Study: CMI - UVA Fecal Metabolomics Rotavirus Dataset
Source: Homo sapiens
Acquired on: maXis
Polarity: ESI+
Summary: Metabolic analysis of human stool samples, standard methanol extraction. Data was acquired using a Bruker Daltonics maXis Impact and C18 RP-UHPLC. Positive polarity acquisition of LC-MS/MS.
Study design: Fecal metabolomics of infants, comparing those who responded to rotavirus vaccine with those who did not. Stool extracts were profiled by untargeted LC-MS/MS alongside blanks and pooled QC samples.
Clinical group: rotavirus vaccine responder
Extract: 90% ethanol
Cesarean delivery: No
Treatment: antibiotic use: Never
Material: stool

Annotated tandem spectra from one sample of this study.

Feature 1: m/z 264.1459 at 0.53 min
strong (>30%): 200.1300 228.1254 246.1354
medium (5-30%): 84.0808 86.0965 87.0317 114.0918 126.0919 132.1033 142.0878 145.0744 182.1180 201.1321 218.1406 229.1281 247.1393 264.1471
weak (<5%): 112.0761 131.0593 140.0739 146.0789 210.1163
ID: Ion C11H22NO6+, likely [M+H]+ of C11H21NO6; structure open. Class: Carboxylic acids and derivatives. (p = 0.96).
Ranked candidates for C11H21NO6 [M+H]+: CC(C)CC(NCC(=O)C(O)C(O)CO)C(=O)O, p=0.19; CC(C)CC(NCC1(O)OCC(O)C1O)C(=O)O (in silico), p=0.11; CCC(C)C(NCC(=O)C(O)C(O)CO)C(=O)O, p=0.04; something else, p=0.66
Fragment ions: m/z 84.0808 C5H10N+; m/z 86.0965 C5H12N+; m/z 114.0918 C6H12NO+; m/z 126.0919 C7H12NO+; m/z 132.1033 C6H14NO2+; m/z 142.0878 C7H12NO2+; m/z 182.1180 C10H16NO2+ loss of CH6O4; m/z 200.1300 C10H18NO3+ loss of CH2O2 + H2O; m/z 218.1406 C10H20NO4+ loss of CH2O2; m/z 228.1254 C11H18NO4+ loss of 2 H2O; m/z 246.1354 C11H20NO5+ loss of H2O; m/z 264.1471 C11H22NO6+ (precursor)

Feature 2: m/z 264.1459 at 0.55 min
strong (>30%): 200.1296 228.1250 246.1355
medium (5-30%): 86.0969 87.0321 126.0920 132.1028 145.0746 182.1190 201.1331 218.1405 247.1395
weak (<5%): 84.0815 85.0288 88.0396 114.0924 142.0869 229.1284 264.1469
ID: Ion C11H22NO6+, likely [M+H]+ of C11H21NO6; structure open. Class: Carboxylic acids and derivatives. (p = 0.97).
Ranked candidates for C11H21NO6 [M+H]+: CC(C)CC(NCC(=O)C(O)C(O)CO)C(=O)O, p=0.19; CC(C)CC(NCC1(O)OCC(O)C1O)C(=O)O (in silico), p=0.11; CCC(C)C(NCC(=O)C(O)C(O)CO)C(=O)O, p=0.04; something else, p=0.66
Fragment ions: m/z 86.0969 C5H12N+; m/z 114.0924 C6H12NO+; m/z 126.0920 C7H12NO+; m/z 132.1028 C6H14NO2+; m/z 142.0869 C7H12NO2+; m/z 182.1190 C10H16NO2+ loss of CH6O4; m/z 200.1296 C10H18NO3+ loss of CH2O2 + H2O; m/z 218.1405 C10H20NO4+ loss of CH2O2; m/z 228.1250 C11H18NO4+ loss of 2 H2O; m/z 246.1355 C11H20NO5+ loss of H2O; m/z 264.1469 C11H22NO6+ (precursor)

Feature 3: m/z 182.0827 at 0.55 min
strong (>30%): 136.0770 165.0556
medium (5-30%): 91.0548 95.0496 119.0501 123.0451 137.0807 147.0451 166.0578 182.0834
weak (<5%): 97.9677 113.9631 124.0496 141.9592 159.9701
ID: Composition C9H12NO3+; not identified further. Class: Carboxylic acids and derivatives. (p = 1.00).
Fragment ions: m/z 91.0548 C7H7+ loss of C2H5NO3; m/z 95.0496 C6H7O+ loss of C3H5NO2; m/z 119.0501 C8H7O+ loss of CH5NO2; m/z 123.0451 C7H7O2+ loss of C2H5NO; m/z 136.0770 C8H10NO+ loss of CH2O2; m/z 147.0451 C9H7O2+ loss of H2O + NH3; m/z 165.0556 C9H9O3+ loss of NH3; m/z 182.0834 C9H12NO3+ (precursor)

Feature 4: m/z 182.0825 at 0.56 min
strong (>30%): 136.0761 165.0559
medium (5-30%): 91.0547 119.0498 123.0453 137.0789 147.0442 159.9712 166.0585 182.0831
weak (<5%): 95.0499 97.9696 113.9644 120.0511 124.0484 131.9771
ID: Composition C9H12NO3+; not identified further. Class: Carboxylic acids and derivatives. (p = 1.00).
Fragment ions: m/z 91.0547 C7H7+ loss of C2H5NO3; m/z 95.0499 C6H7O+ loss of C3H5NO2; m/z 119.0498 C8H7O+ loss of CH5NO2; m/z 123.0453 C7H7O2+ loss of C2H5NO; m/z 136.0761 C8H10NO+ loss of CH2O2; m/z 147.0442 C9H7O2+ loss of H2O + NH3; m/z 165.0559 C9H9O3+ loss of NH3; m/z 182.0831 C9H12NO3+ (precursor)

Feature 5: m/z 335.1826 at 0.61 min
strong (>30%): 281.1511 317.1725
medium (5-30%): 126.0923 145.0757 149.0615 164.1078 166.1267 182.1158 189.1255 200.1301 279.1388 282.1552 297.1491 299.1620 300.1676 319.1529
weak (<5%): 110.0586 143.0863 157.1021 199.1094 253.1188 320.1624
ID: C14H27N2O7+ fits the precursor and fragments; [M+H]+ of C14H26N2O7. Structure not assigned.
Fragment ions: m/z 126.0923 C7H12NO+; m/z 143.0863 C11H11+; m/z 149.0615 C9H9O2+; m/z 157.1021 C12H13+; m/z 164.1078 C10H14NO+; m/z 199.1094 C9H15N2O3+; m/z 200.1301 C10H18NO3+; m/z 253.1188 C12H17N2O4+ loss of C2H10O3; m/z 281.1511 C14H21N2O4+ loss of 3 H2O; m/z 299.1620 C14H23N2O5+ loss of 2 H2O; m/z 317.1725 C14H25N2O6+ loss of H2O; m/z 319.1529 C13H23N2O7+ loss of CH4

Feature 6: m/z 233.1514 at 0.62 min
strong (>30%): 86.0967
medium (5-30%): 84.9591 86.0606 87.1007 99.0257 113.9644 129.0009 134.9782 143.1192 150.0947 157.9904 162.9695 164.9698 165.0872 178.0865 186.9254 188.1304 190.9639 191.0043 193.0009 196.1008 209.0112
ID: Composition C10H21N2O4+; not identified further. Class: Carboxylic acids and derivatives. (p = 0.91).
Fragment ions: m/z 86.0606 C4H8NO+; m/z 86.0967 C5H12N+; m/z 143.1192 C7H15N2O+ loss of C3H6O3; m/z 165.0872 C5H13N2O4+ loss of C5H8

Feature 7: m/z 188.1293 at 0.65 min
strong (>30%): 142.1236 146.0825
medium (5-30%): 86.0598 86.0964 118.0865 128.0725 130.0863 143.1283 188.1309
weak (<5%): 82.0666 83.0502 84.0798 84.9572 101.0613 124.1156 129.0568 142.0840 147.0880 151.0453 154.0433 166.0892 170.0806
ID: Ion C9H18NO3+, likely [M+H]+ of C9H17NO3; structure open. Class: Carboxylic acids and derivatives. (p = 0.94).
Fragment ions: m/z 83.0502 C5H7O+; m/z 86.0598 C4H8NO+; m/z 86.0964 C5H12N+; m/z 118.0865 C5H12NO2+ loss of C4H6O; m/z 130.0863 C6H12NO2+ loss of C3H6O; m/z 142.1236 C8H16NO+ loss of CH2O2; m/z 146.0825 C6H12NO3+ loss of C3H6; m/z 188.1309 C9H18NO3+ (precursor)

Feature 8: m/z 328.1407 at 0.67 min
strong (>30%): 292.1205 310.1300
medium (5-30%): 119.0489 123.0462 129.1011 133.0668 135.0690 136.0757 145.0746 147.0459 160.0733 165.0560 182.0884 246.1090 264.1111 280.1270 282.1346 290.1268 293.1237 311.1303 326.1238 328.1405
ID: Composition C15H22NO7+; not identified further. (p = 0.90).
Fragment ions: m/z 119.0489 C8H7O+; m/z 135.0690 C8H9NO+•; m/z 136.0757 C8H10NO+; m/z 147.0459 C9H7O2+; m/z 165.0560 C9H9O3+; m/z 282.1346 C14H20NO5+ loss of CH2O2; m/z 292.1205 C15H18NO5+ loss of 2 H2O; m/z 310.1300 C15H20NO6+ loss of H2O; m/z 328.1405 C15H22NO7+ (precursor)

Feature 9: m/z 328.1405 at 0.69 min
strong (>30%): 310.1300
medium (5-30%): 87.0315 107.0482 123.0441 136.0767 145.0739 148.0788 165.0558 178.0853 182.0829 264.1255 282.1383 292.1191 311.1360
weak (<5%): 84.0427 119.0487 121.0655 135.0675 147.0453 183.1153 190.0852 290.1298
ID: Composition C15H22NO7+; not identified further. (p = 0.97).
Fragment ions: m/z 123.0441 C7H7O2+; m/z 136.0767 C8H10NO+; m/z 165.0558 C9H9O3+; m/z 182.0829 C9H12NO3+; m/z 264.1255 C14H18NO4+ loss of CH2O2 + H2O; m/z 292.1191 C15H18NO5+ loss of 2 H2O; m/z 310.1300 C15H20NO6+ loss of H2O

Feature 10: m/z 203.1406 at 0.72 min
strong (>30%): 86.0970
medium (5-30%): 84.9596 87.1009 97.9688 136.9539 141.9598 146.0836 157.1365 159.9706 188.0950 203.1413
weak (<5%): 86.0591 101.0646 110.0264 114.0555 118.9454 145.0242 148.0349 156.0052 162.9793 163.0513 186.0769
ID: Composition C9H19N2O3+; not identified further. Class: Carboxylic acids and derivatives. (p = 0.97).
Fragment ions: m/z 86.0970 C5H12N+; m/z 203.1413 C9H19N2O3+ (precursor)

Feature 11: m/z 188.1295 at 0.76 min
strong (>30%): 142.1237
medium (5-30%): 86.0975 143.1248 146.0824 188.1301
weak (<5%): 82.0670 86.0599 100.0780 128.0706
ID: Ion C9H18NO3+, likely [M+H]+ of C9H17NO3; structure open. Class: Carboxylic acids and derivatives. (p = 0.97).
Fragment ions: m/z 86.0975 C5H12N+; m/z 142.1237 C8H16NO+ loss of CH2O2; m/z 146.0824 C6H12NO3+ loss of C3H6; m/z 188.1301 C9H18NO3+ (precursor)

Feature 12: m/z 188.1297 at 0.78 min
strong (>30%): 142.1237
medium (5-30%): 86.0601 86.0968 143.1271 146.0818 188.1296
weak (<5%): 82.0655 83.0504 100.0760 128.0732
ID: Ion C9H18NO3+, likely [M+H]+ of C9H17NO3; structure open. Class: Carboxylic acids and derivatives. (p = 0.97).
Fragment ions: m/z 86.0601 C4H8NO+; m/z 86.0968 C5H12N+; m/z 142.1237 C8H16NO+ loss of CH2O2; m/z 146.0818 C6H12NO3+ loss of C3H6; m/z 188.1296 C9H18NO3+ (precursor)

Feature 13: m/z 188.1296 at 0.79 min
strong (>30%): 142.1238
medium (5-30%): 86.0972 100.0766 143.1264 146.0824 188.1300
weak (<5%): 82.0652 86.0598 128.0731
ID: Ion C9H18NO3+, likely [M+H]+ of C9H17NO3; structure open. Class: Carboxylic acids and derivatives. (p = 0.97).
Fragment ions: m/z 82.0652 C5H8N+; m/z 86.0972 C5H12N+; m/z 100.0766 C5H10NO+ loss of C4H8O2; m/z 142.1238 C8H16NO+ loss of CH2O2; m/z 146.0824 C6H12NO3+ loss of C3H6; m/z 188.1300 C9H18NO3+ (precursor)

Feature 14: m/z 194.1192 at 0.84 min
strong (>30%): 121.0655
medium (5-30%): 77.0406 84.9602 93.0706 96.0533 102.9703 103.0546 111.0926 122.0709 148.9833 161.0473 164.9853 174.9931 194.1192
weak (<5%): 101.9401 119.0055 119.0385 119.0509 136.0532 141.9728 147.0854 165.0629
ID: Composition C11H16NO2+; not identified further. (p = 0.96).
Fragment ions: m/z 93.0706 C7H9+; m/z 103.0546 C8H7+ loss of C3H9NO2; m/z 121.0655 C8H9O+ loss of C3H7NO; m/z 194.1192 C11H16NO2+ (precursor)

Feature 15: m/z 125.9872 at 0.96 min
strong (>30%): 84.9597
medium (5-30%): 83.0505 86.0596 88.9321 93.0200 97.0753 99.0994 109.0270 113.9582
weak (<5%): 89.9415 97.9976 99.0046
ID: Unknown.

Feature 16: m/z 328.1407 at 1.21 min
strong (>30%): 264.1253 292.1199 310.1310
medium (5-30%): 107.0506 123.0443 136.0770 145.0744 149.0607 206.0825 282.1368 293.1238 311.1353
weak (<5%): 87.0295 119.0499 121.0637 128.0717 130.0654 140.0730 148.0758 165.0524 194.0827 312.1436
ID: Ion C15H22NO7+, likely [M+H]+ of C15H21NO7; structure open. (p = 0.95).
Fragment ions: m/z 107.0506 C7H7O+; m/z 123.0443 C7H7O2+; m/z 128.0717 C6H10NO2+; m/z 136.0770 C8H10NO+; m/z 148.0758 C9H10NO+; m/z 149.0607 C9H9O2+; m/z 194.0827 C10H12NO3+; m/z 206.0825 C11H12NO3+; m/z 264.1253 C14H18NO4+ loss of CH2O2 + H2O; m/z 282.1368 C14H20NO5+ loss of CH2O2; m/z 292.1199 C15H18NO5+ loss of 2 H2O; m/z 310.1310 C15H20NO6+ loss of H2O

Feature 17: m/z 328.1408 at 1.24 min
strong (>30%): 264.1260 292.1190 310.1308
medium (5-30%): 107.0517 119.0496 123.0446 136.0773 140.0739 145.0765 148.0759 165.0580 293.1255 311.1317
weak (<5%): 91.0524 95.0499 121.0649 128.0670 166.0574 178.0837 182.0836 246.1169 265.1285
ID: Ion C15H22NO7+, likely [M+H]+ of C15H21NO7; structure open. (p = 0.80).
Fragment ions: m/z 95.0499 C6H7O+; m/z 119.0496 C8H7O+; m/z 121.0649 C8H9O+; m/z 123.0446 C7H7O2+; m/z 136.0773 C8H10NO+; m/z 148.0759 C9H10NO+; m/z 264.1260 C14H18NO4+ loss of CH2O2 + H2O; m/z 292.1190 C15H18NO5+ loss of 2 H2O; m/z 310.1308 C15H20NO6+ loss of H2O

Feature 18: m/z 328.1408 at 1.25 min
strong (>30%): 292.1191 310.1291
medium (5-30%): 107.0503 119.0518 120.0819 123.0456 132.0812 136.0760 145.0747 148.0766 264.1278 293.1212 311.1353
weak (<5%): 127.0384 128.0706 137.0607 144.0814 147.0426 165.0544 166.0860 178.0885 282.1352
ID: Ion C15H22NO7+, likely [M+H]+ of C15H21NO7; structure open. (p = 0.75).
Fragment ions: m/z 107.0503 C7H7O+; m/z 120.0819 C8H10N+; m/z 123.0456 C7H7O2+; m/z 128.0706 C6H10NO2+; m/z 132.0812 C9H10N+; m/z 136.0760 C8H10NO+; m/z 148.0766 C9H10NO+; m/z 282.1352 C14H20NO5+ loss of CH2O2; m/z 292.1191 C15H18NO5+ loss of 2 H2O; m/z 310.1291 C15H20NO6+ loss of H2O

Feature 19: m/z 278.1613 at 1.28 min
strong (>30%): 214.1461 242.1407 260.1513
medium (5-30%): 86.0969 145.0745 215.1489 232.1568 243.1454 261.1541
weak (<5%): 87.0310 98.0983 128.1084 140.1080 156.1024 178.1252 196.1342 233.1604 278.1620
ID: Ion C12H24NO6+, likely [M+H]+ of C12H23NO6; structure open. (p = 0.99).
Fragment ions: m/z 86.0969 C5H12N+; m/z 214.1461 C11H20NO3+ loss of CH2O2 + H2O; m/z 232.1568 C11H22NO4+ loss of CH2O2; m/z 242.1407 C12H20NO4+ loss of 2 H2O; m/z 260.1513 C12H22NO5+ loss of H2O; m/z 278.1620 C12H24NO6+ (precursor)

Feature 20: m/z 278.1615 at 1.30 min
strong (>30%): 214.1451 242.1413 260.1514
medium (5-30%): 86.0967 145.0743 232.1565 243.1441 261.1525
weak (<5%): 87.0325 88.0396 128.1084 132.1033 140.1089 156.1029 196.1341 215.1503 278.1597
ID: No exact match. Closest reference: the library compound, CC(C)CC(NC(C=O)C(O)C(O)C(O)CO)C(=O)O ([M+H]+ 294.1547), shifted by -15.9949 (-O). (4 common, 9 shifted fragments) Ion C12H24NO6+, neutral C12H23NO6. Treat the relationship as a lead only.
Fragment ions: m/z 86.0967 C5H12N+; m/z 128.1084 C7H14NO+; m/z 132.1033 C6H14NO2+; m/z 196.1341 C11H18NO2+ loss of CH6O4; m/z 214.1451 C11H20NO3+ loss of CH2O2 + H2O; m/z 232.1565 C11H22NO4+ loss of CH2O2; m/z 242.1413 C12H20NO4+ loss of 2 H2O; m/z 260.1514 C12H22NO5+ loss of H2O; m/z 278.1597 C12H24NO6+ (precursor)
